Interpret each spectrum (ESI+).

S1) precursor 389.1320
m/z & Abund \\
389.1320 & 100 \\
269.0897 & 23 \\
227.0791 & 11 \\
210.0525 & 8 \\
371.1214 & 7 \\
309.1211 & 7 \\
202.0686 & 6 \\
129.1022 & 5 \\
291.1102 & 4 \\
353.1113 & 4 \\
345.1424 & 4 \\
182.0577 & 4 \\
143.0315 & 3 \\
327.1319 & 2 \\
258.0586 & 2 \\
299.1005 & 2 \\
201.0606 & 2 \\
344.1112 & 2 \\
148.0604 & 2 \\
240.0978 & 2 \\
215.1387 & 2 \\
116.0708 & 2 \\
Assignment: Ion C17H22N2NaO7+, likely [M+Na]+ of C17H22N2O7; structure open. Confidence 0.96. Observed at 0.9 min.
Candidates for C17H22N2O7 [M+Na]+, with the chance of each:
- O=CC(NC(Cc1c[nH]c2ccccc12)C(=O)O)C(O)C(O)C(O)CO (in silico) (12%)
- O=C(O)C(CC1=C2C=CC=CC2N=C1)NCC1(O)OCC(O)C(O)C1O (10%)
- O=C(O)C(Cc1c[nH]c2ccccc12)NCC(=O)C(O)C(O)C(O)CO (3%)
- none of these (75%)
Assigned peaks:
- m/z 116.0708 C5H10NO2+
- m/z 129.1022 C6H13N2O+
- m/z 143.0315 C4H8NaO4+
- m/z 148.0604 C5H10NO4+
- m/z 182.0577 C10H9NNaO+
- m/z 202.0686 C6H13NNaO5+ loss of C11H9NO2
- m/z 210.0525 C11H9NNaO2+ loss of C6H13NO5
- m/z 215.1387 C10H19N2O3+ loss of C7H3NaO4
- m/z 227.0791 C11H12N2NaO2+ loss of C6H10O5
- m/z 258.0586 C8H13NNaO7+ loss of C9H9N
- m/z 269.0897 C13H14N2NaO3+ loss of C4H8O4
- m/z 299.1005 C14H16N2NaO4+ loss of C3H6O3
- m/z 309.1211 C16H18N2NaO3+ loss of CH4O4
- m/z 327.1319 C16H20N2NaO4+ loss of CH2O3
- m/z 344.1112 C16H19NNaO6+ loss of CH3NO
- m/z 345.1424 C16H22N2NaO5+ loss of CO2
- m/z 371.1214 C17H20N2NaO6+ loss of H2O
- m/z 389.1320 precursor

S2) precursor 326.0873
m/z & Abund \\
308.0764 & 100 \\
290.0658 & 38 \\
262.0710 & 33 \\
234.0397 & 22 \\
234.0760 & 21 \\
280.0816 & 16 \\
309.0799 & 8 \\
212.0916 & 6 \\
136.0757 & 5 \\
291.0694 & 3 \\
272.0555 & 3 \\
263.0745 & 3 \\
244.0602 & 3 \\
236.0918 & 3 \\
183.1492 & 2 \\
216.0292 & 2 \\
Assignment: Ion C14H16NO8+, likely [M+H]+ of C14H15NO8; structure open. Confidence 0.96. Observed at 1.9 min.
Assigned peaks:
- m/z 136.0757 C8H10NO+ loss of C6H6O7
- m/z 212.0916 C10H14NO4+ loss of C4H2O4
- m/z 234.0397 C11H8NO5+ loss of C3H8O3
- m/z 234.0760 C12H12NO4+ loss of C2H4O4
- m/z 262.0710 C13H12NO5+ loss of CH2O2 + H2O
- m/z 280.0816 C13H14NO6+ loss of CH2O2
- m/z 290.0658 C14H12NO6+ loss of 2 H2O
- m/z 308.0764 C14H14NO7+ loss of H2O

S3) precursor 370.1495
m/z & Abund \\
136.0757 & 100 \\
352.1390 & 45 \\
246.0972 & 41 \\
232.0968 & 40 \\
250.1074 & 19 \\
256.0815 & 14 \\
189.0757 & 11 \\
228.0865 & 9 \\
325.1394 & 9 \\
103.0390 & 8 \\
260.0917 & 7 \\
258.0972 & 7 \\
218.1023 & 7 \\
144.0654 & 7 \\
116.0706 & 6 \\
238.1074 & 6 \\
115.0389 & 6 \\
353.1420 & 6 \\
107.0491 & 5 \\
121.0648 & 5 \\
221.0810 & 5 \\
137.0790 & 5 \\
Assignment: Composition C17H24NO8+; not identified further. Confidence 0.99. Observed at 2.0 min.
Assigned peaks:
- m/z 103.0390 C4H7O3+
- m/z 107.0491 C7H7O+
- m/z 115.0389 C5H7O3+
- m/z 116.0706 C5H10NO2+
- m/z 121.0648 C8H9O+
- m/z 136.0757 C8H10NO+
- m/z 144.0654 C6H10NO3+
- m/z 189.0757 C8H13O5+ loss of C9H11NO3
- m/z 218.1023 C9H16NO5+ loss of C8H8O3
- m/z 221.0810 C12H13O4+ loss of C5H11NO4
- m/z 228.0865 C10H14NO5+ loss of C7H10O3
- m/z 232.0968 C13H14NO3+ loss of C4H10O5
- m/z 238.1074 C12H16NO4+ loss of C5H8O4
- m/z 246.0972 C10H16NO6+ loss of C7H8O2
- m/z 250.1074 C13H16NO4+ loss of C4H8O4
- m/z 256.0815 C11H14NO6+ loss of C6H10O2
- m/z 258.0972 C11H16NO6+ loss of C6H8O2
- m/z 260.0917 C14H14NO4+ loss of C3H10O4
- m/z 352.1390 C17H22NO7+ loss of H2O

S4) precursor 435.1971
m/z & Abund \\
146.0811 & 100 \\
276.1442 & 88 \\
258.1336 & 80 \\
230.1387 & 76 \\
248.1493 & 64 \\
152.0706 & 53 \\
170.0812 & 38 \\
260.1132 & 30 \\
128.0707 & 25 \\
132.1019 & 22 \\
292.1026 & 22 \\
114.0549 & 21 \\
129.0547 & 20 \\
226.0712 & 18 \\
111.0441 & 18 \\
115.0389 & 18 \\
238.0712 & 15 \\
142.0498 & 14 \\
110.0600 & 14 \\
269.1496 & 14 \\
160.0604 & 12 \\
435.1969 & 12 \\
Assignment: Level 4: C18H30N2O10 | [M+H]+. Observed at 1.5 min.
Assigned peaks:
- m/z 110.0600 C6H8NO+
- m/z 111.0441 C6H7O2+
- m/z 114.0549 C5H8NO2+
- m/z 115.0389 C5H7O3+
- m/z 128.0707 C6H10NO2+
- m/z 129.0547 C6H9O3+
- m/z 132.1019 C6H14NO2+
- m/z 142.0498 C6H8NO3+
- m/z 146.0811 C6H12NO3+
- m/z 152.0706 C8H10NO2+
- m/z 160.0604 C6H10NO4+
- m/z 170.0812 C8H12NO3+
- m/z 226.0712 C10H12NO5+
- m/z 230.1387 C11H20NO4+
- m/z 238.0712 C11H12NO5+ loss of C7H19NO5
- m/z 248.1493 C11H22NO5+ loss of C7H9NO5
- m/z 258.1336 C12H20NO5+ loss of C6H11NO5
- m/z 260.1132 C11H18NO6+ loss of C7H13NO4
- m/z 269.1496 C13H21N2O4+ loss of C5H10O6
- m/z 276.1442 C12H22NO6+ loss of C6H9NO4
- m/z 292.1026 C11H18NO8+ loss of C7H13NO2
- m/z 435.1969 precursor

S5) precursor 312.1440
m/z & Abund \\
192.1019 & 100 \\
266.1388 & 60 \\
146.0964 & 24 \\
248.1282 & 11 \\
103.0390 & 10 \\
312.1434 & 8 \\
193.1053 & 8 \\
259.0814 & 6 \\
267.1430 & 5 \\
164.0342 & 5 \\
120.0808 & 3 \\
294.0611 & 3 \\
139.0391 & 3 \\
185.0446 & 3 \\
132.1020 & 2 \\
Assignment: Ion C15H22NO6+, likely [M+H]+ of C15H21NO6; structure open. Likely class: Carboxylic acids and derivatives. Confidence 0.96. Observed at 0.9 min.
Assigned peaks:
- m/z 103.0390 C4H7O3+
- m/z 146.0964 C10H12N+ loss of C5H10O6
- m/z 164.0342 C8H6NO3+ loss of C7H16O3
- m/z 192.1019 C11H14NO2+ loss of C4H8O4
- m/z 248.1282 C14H18NO3+ loss of CH2O2 + H2O
- m/z 266.1388 C14H20NO4+ loss of CH2O2
- m/z 312.1434 precursor

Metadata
Species: Streptomyces sp. BK447
Mass spectrometer: Q Exactive
Medium: R2A
Material: culture supernatant
Extract: methanol-water (1:1)
Strain: Streptomyces sp. BK447
Method: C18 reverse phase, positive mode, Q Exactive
Study: Populus trees 153 microbial isolates
MassIVE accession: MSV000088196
